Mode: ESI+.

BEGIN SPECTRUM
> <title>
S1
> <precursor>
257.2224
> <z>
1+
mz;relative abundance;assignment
60.081;143;C3H10N+
71.086;83;C5H11+
85.065;107;C5H9O+
86.061;51;C4H8NO+
88.113;192;C5H14N+
142.123;877;C8H16NO+
169.101;46;
169.133;42;C9H17N2O+ (loss of C5H12O)
170.118;999;C9H16NO2+ (loss of C5H13N)
170.154;873;C10H20NO+ (loss of C4H9NO)
183.117;46;
197.165;42;C11H21N2O+ (loss of C3H8O)
198.149;890;C11H20NO2+ (loss of C3H9N)
257.221;115;C14H29N2O2+ precursor
END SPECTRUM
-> The ion is C14H29N2O2+. Retention 344 s.

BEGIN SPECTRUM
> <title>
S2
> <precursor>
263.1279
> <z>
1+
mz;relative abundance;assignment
83.050;278;C5H7O+
105.070;411;C8H9+
121.065;324;C8H9O+
133.102;253;C10H13+
135.081;338;C9H11O+
147.117;251;C11H15+
151.075;744;C9H11O2+
157.101;296;C12H13+
171.117;293;C13H15+ (loss of C2H4O4)
175.112;470;C12H15O+ (loss of C3H4O3)
189.127;427;C13H17O+ (loss of C2H2O3)
203.107;285;C13H15O2+ (loss of C2H4O2)
217.122;999;C14H17O2+ (loss of CH2O2)
263.128;393;C15H19O4+ precursor
END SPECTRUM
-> The ion is C15H19O4+. Retention 338 s.

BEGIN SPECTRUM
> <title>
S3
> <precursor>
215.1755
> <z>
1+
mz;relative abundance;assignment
71.086;86;C5H11+
74.097;52;C4H12N+
85.065;89;C5H9O+
88.113;102;C5H14N+
100.076;87;C5H10NO+
114.092;999;C6H12NO+
128.071;94;C6H10NO2+ (loss of C5H13N)
131.118;70;C6H15N2O+ (loss of C5H8O)
159.116;53;
169.101;80;
170.154;732;C10H20NO+ (loss of CH3NO)
173.096;55;
187.111;73;
198.149;648;C11H20NO2+ (loss of NH3)
END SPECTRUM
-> Likely formula C11H22N2O2 ([M+H]+, ion C11H23N2O2+). Retention 342 s.

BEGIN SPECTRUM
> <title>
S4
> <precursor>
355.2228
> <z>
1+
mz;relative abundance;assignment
69.071;73;C5H9+
86.061;33;
96.081;134;C6H10N+
97.065;51;C6H9O+
114.055;111;C5H8NO2+
114.092;999;C6H12NO+
126.055;27;
129.091;82;C7H13O2+
146.118;309;C7H16NO2+
182.118;56;C10H16NO2+
210.113;81;C11H16NO3+
228.123;27;
355.223;43;C18H31N2O5+ precursor
END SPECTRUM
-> The ion is C18H31N2O5+. Retention 343 s.

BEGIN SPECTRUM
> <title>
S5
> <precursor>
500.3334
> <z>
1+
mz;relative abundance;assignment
69.071;70;C5H9+
74.097;158;C4H12N+
96.081;85;C6H10N+
100.076;83;C5H10NO+
101.060;72;C5H9O2+
114.092;999;C6H12NO+
129.055;72;C6H9O3+
129.091;83;C7H13O2+
146.118;121;C7H16NO2+
210.149;96;C12H20NO2+
228.160;68;C12H22NO3+
242.175;450;C13H24NO3+
259.202;152;C13H27N2O3+
355.259;273;C19H35N2O4+
END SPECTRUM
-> Likely formula C25H45N3O7 ([M+H]+, ion C25H46N3O7+). Retention 337 s.

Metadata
Source given for the study: environmental samples
Instrument: Q Exactive
Sample: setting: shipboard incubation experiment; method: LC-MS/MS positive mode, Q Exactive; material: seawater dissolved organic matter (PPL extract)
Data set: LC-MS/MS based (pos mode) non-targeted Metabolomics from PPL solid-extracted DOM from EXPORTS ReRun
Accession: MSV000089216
